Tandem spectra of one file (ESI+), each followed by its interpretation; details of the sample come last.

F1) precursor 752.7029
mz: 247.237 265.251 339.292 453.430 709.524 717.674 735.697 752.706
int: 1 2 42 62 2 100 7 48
ann: - - - [C29H57O3+] - [C47H89O4+ (H2O + NH3 lost)] - [C47H94NO5+ precursor]
Interpretation: Composition C47H94NO5+; not identified further. Class: Glycerolipids. Confidence 1.00. Retention 10.0 min.

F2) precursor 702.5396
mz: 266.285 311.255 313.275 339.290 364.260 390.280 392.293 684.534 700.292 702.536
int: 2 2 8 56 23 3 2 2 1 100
ann: [C18H36N+] - [C19H37O3+] [C21H39O3+] [C18H39NO4P+] [C20H41NO4P+] - - - -
Interpretation: Lipid PE O-34:2 (C39H76NO7P, [M+H]+), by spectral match. Sum composition; the individual chains are not resolved. Belongs to ether phosphatidylethanolamine. Retention 10.8 min.

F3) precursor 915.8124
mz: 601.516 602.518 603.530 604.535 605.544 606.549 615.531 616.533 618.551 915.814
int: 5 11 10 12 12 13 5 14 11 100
ann: - [C38H68NO4+] [C34H71N2O6+] [C38H70NO4+] [C34H73N2O6+] [C38H72NO4+] [C35H71N2O6+] [C39H70NO4+] [C39H72NO4+] [C57H107N2O6+ precursor]
Interpretation: Composition C57H107N2O6+; not identified further. Another ion of the same compound would help confirm this. Confidence 0.90. Retention 10.8 min.

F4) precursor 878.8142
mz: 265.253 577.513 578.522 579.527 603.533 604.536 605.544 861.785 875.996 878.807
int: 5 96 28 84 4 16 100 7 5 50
ann: [C18H33O+] - - - - - [C38H71NO4+•] - - -
Interpretation: Level 4: C55H108NO6+. Retention 10.9 min.

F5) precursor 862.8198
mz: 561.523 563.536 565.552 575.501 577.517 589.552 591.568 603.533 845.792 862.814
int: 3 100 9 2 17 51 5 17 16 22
ann: [C37H69O3+] - - - [C37H69O4+] [C39H73O3+] - - - [C55H108NO5+ precursor]
Interpretation: [M+NH4]+ of TG O-52:2, C55H104O5; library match, given at the level the spectrum supports. (ether triacylglycerol). Retention 11.0 min.

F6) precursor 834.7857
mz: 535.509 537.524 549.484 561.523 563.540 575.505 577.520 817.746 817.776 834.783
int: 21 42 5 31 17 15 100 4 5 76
ann: [C35H67O3+] [C35H69O3+] - [C37H69O3+] [C37H71O3+] - [C37H69O4+] - - -
Interpretation: Level 4: C53H100O5 | [M+NH4]+. Retention 11.0 min.

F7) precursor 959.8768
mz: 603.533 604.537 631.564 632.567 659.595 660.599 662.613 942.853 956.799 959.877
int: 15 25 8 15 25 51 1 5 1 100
ann: - - - [C40H74NO4+] - [C42H78NO4+] - [C60H112NO6+ (NH3 lost)] - [C60H115N2O6+ precursor]
Interpretation: Ion formula probably C60H115N2O6+. Another ion of the same compound would help confirm this. Confidence 0.77. Retention 11.1 min.

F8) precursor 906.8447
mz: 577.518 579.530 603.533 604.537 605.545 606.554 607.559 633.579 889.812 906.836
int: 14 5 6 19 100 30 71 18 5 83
ann: [C37H69O4+] - - - - - - [C41H77O4+] - -
Interpretation: Formula only (level 4): ion C57H112NO6+; adduct uncertain. Retention 11.2 min.

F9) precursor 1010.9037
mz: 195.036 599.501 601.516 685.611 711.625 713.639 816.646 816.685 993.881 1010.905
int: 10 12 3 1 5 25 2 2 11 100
ann: - [C39H67O4+] - [C45H81O4+] - - - - [C65H117O6+ (NH3 lost)] [C65H120NO6+ precursor]
Interpretation: triacylglycerol; TG 62:5; C65H116O6; [M+NH4]+. Retention 11.2 min.

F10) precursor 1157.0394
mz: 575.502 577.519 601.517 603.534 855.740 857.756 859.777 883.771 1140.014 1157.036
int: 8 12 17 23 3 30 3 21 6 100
ann: - - - - [C55H99O6+] [C55H101O6+] [C55H103O6+] [C57H103O6+] [C73H135O8+ (NH3 lost)] [C73H138NO8+ precursor]
Interpretation: C73H138NO8+; most likely C73H134O8 as [M+NH4]+. No structure assigned. Class: Glycerolipids. Confidence 0.97. Retention 11.4 min.
Structure candidates for C73H134O8 [M+NH4]+, most likely first: CCCCCC=CCC=CCCCCCCCC(=O)OC(COC(=O)CCCCCCCC=CCCCCCCCC)COC(=O)CCCCCC(CCCCCCCCCCC)OC(=O)CCCCCCCCCCCCCCC (in silico) (6%); CCCCCC=CCC=CCCCCCCCC(=O)OC(COC(=O)CCCCCCCC=CCCCCCCCC)COC(=O)CCCCCCCC(CCCCCCCCC)OC(=O)CCCCCCCCCCCCCCC (in silico) (5%); CCCCCC=CCC=CCCCCCCCC(=O)OC(COC(=O)CCCCCCCC=CCCCCCCCC)COC(=O)CCCC(CCCCCCCCCCCCC)OC(=O)CCCCCCCCCCCCCCC (in silico) (3%); other (86%)

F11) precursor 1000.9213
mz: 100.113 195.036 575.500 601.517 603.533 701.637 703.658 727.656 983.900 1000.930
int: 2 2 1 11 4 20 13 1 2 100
ann: - - - [C39H69O4+] [C39H71O4+] [C45H83NO4+•] [C46H87O4+] [C48H87O4+] [C64H119O6+ (NH3 lost)] [C64H122NO6+ precursor]
Interpretation: Composition C64H122NO6+; not identified further. Class: Glycerolipids. Confidence 0.96. Retention 11.5 min.

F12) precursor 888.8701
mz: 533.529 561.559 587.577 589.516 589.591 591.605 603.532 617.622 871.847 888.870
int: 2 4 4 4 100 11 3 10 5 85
ann: [C36H69O2+] [C38H73O2+] - - [C40H77O2+] [C40H79O2+] - - - [C58H114NO4+ precursor]
Interpretation: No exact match. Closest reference: TG 56:2 ([M+NH4]+ 932.8641), shifted by -43.9898 (-CO2). 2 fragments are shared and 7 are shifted. Likely C58H110O4, observed as [M+NH4]+. The link is tentative. Retention 11.8 min.

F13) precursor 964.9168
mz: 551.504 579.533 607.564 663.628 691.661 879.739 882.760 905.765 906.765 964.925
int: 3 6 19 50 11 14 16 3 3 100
ann: [C35H67O4+] [C37H71O4+] [C39H75O4+] [C43H83O4+] [C45H87O4+] - - - - [C61H122NO6+ precursor]
Interpretation: C61H122NO6+; most likely C61H118O6 as [M+NH4]+. No structure assigned. Class: Glycerolipids. Confidence 0.96. Retention 11.9 min.

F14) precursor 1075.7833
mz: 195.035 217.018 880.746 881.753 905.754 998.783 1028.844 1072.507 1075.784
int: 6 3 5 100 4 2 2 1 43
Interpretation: No confident match or formula. Retention 12.2 min.

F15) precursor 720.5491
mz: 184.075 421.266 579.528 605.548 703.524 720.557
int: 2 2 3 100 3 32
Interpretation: Composition C39H79NO8P+; not identified further. Class: Glycerophospholipids. Confidence 0.99. Retention 14.4 min.

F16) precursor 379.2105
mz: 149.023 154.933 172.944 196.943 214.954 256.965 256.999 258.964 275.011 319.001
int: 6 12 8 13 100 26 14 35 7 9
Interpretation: Unassigned. Retention 19.2 min.

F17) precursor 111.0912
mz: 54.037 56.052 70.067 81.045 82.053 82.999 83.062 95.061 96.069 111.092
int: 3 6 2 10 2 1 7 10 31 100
ann: - - - [C4H5N2+ (C2H6 lost)] - - - [C5H7N2+ (CH4 lost)] - [C6H11N2+ precursor]
Interpretation: Composition C6H11N2+; not identified further. Class: Azoles. Confidence 1.00. Retention 19.6 min.

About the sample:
Organism or sample type: Mus musculus
This injection: genotype: ob/+ heterozygote; material: sciatic nerve; treatment: high-fat diet (54% kcal lard); strain: BTBR; method: QTOF positive mode; time: 36 weeks of age
Project: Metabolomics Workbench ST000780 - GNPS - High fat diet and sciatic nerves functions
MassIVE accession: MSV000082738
